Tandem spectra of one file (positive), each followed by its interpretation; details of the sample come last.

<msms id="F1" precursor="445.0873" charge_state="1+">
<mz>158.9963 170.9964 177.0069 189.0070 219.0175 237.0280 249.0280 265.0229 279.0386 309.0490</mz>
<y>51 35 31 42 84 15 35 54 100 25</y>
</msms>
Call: Unknown. tR 19 s.

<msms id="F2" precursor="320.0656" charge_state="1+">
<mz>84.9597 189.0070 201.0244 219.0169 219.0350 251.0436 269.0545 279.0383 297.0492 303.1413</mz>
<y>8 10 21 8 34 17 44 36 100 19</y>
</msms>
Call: No annotation. tR 19 s.

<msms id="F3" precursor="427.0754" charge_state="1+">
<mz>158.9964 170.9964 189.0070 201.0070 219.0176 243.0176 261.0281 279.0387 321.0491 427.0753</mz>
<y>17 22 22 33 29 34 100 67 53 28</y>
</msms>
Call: Unknown. tR 18 s.

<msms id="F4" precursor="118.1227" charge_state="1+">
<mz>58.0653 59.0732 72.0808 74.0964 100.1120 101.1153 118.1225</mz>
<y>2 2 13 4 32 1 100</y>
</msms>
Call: Composition C6H16NO+; not identified further. Likely class: Organonitrogen compounds. tR 16 s.
Peak formulas, by exact mass: 58.0653: C3H8N+ (loss of C3H8O) | 72.0808: C4H10N+ (loss of C2H6O) | 74.0964: C4H12N+ (loss of C2H4O) | 100.1120: C6H14N+ (loss of H2O) | 118.1225: C6H16NO+ precursor

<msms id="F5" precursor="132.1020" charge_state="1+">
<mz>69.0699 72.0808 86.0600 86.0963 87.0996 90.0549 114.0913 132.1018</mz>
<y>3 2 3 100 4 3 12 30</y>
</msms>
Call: Composition C6H14NO2+; not identified further. Likely class: Carboxylic acids and derivatives. tR 21 s.
Peak formulas, by exact mass: 86.0963: C5H12N+ (loss of CH2O2) | 114.0913: C6H12NO+ (loss of H2O) | 132.1018: C6H14NO2+ precursor

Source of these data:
Source given for the study: built environment
Acquired on: Q Exactive
Material: wood surface swab
Surface location: Male Statue
Method: C18 positive ESI Q Exactive Plus
Extract: 50% ethanol
Setting: teaching building
Data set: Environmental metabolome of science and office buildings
